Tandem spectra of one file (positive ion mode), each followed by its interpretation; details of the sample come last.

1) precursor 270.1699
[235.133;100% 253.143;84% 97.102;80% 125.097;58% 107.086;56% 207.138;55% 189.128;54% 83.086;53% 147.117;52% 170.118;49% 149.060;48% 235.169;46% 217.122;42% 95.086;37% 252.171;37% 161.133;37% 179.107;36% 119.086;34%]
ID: The ion is C14H24NO4+. Eluted at 7.7 min.
Annotated peaks: 83.086 = C6H11+ | 95.086 = C7H11+ | 97.102 = C7H13+ | 107.086 = C8H11+ | 119.086 = C9H11+ | 125.097 = C8H13O+ | 147.117 = C11H15+ | 161.133 = C12H17+ | 170.118 = C9H16NO2+ | 179.107 = C11H15O2+ loss of C3H9NO2 | 189.128 = C13H17O+ loss of CH7NO3 | 207.138 = C13H19O2+ loss of CH5NO2 | 217.122 = C14H17O2+ loss of 2 H2O + NH3 | 235.133 = C14H19O3+ loss of H2O + NH3

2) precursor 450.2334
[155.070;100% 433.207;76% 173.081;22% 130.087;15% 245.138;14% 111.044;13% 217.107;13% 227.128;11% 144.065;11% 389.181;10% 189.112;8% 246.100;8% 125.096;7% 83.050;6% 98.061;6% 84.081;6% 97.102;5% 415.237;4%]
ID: The ion is C20H36NO10+. Likely class: Carboxylic acids and derivatives. Eluted at 7.7 min.
Annotated peaks: 83.050 = C5H7O+ | 97.102 = C7H13+ | 111.044 = C6H7O2+ | 125.096 = C8H13O+ | 155.070 = C8H11O3+ | 173.081 = C8H13O4+ | 189.112 = C9H17O4+ | 217.107 = C10H17O5+ | 227.128 = C12H19O4+ | 245.138 = C12H21O5+ | 389.181 = C18H29O9+ loss of C2H7NO | 433.207 = C20H33O10+ loss of NH3

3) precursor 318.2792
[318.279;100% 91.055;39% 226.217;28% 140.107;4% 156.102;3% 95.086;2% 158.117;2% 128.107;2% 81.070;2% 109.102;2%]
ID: The ion is C21H36NO+. Likely class: Benzene and substituted derivatives. Eluted at 7.8 min.
Annotated peaks: 81.070 = C6H9+ | 91.055 = C7H7+ | 95.086 = C7H11+ | 109.102 = C8H13+ | 128.107 = C7H14NO+ | 140.107 = C8H14NO+ | 226.217 = C14H28NO+ loss of C7H8 | 318.279 = C21H36NO+ precursor

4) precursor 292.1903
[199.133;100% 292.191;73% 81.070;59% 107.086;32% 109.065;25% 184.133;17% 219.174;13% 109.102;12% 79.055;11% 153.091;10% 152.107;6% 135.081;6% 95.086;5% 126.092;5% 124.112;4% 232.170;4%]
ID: The ion is C17H26NO3+. Eluted at 8.0 min.
Annotated peaks: 79.055 = C6H7+ | 81.070 = C6H9+ | 95.086 = C7H11+ | 107.086 = C8H11+ | 109.065 = C7H9O+ | 109.102 = C8H13+ | 124.112 = C8H14N+ | 126.092 = C7H12NO+ | 135.081 = C9H11O+ | 152.107 = C9H14NO+ | 153.091 = C9H13O2+ | 184.133 = C10H18NO2+ | 199.133 = C11H19O3+ loss of C6H7N | 219.174 = C15H23O+ loss of C2H3NO2 | 232.170 = C15H22NO+ loss of C2H4O2 | 292.191 = C17H26NO3+ precursor

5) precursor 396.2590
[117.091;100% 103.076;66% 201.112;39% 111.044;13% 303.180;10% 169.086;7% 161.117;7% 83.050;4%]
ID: C18H38NO8+; most likely C18H34O8 as [M+NH4]+. No structure assigned. Eluted at 8.1 min.
Possible structures for C18H34O8 [M+NH4]+ (probability): 0.15 COCCOCCCOC(=O)CCCCC(=O)OCCCOCCOC (in silico) | 0.85 none of these
Annotated peaks: 83.050 = C5H7O+ | 103.076 = C5H11O2+ | 111.044 = C6H7O2+ | 117.091 = C6H13O2+ | 161.117 = C8H17O3+ | 169.086 = C9H13O3+ | 201.112 = C10H17O4+

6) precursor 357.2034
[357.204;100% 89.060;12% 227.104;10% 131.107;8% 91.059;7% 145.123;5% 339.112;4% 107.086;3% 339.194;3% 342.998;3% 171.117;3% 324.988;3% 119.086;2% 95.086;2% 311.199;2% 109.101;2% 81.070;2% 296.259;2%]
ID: C20H30NaO4+; most likely C20H30O4 as [M+Na]+. No structure assigned. Eluted at 8.0 min.
Annotated peaks: 81.070 = C6H9+ | 95.086 = C7H11+ | 107.086 = C8H11+ | 109.101 = C8H13+ | 119.086 = C9H11+ | 131.107 = C7H15O2+ | 145.123 = C8H17O2+ | 171.117 = C13H15+ | 311.199 = C19H28NaO2+ loss of CH2O2 | 339.194 = C20H28NaO3+ loss of H2O | 357.204 = C20H30NaO4+ precursor

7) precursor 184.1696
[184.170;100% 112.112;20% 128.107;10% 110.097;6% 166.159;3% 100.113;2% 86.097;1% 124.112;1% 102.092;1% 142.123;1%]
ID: C11H22NO+; most likely C11H21NO as [M+H]+. No structure assigned. Eluted at 7.9 min.
Annotated peaks: 86.097 = C5H12N+ loss of C6H10O | 100.113 = C6H14N+ loss of C5H8O | 102.092 = C5H12NO+ loss of C6H10 | 110.097 = C7H12N+ loss of C4H10O | 112.112 = C7H14N+ loss of C4H8O | 124.112 = C8H14N+ loss of C3H8O | 128.107 = C7H14NO+ loss of C4H8 | 142.123 = C8H16NO+ loss of C3H6 | 166.159 = C11H20N+ loss of H2O | 184.170 = C11H22NO+ precursor

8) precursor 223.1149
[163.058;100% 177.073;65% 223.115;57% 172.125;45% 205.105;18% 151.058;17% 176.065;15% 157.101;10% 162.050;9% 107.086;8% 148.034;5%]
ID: The ion is C13H19OS+. Likely class: Thiophenols. Eluted at 8.1 min.
Annotated peaks: 107.086 = C8H11+ | 151.058 = C9H11S+ loss of C4H8O | 157.101 = C12H13+ loss of CH6OS | 163.058 = C10H11S+ loss of C3H8O | 172.125 = C13H16+• | 176.065 = C11H12S+• | 177.073 = C11H13S+ loss of C2H6O | 205.105 = C13H17S+ loss of H2O | 223.115 = C13H19OS+ precursor

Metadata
Source given for the study: environmental samples
MS platform: Q Exactive
Preparation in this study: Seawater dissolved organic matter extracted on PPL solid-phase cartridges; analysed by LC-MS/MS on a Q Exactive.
Sample metadata: extract: PPL solid phase extraction; setting: coastal survey (MBHUI); material: seawater dissolved organic matter (PPL extract)
Dataset: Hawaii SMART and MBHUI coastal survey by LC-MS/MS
Tags: DOM, Hawaii, Non-targeted LC-MS/MS
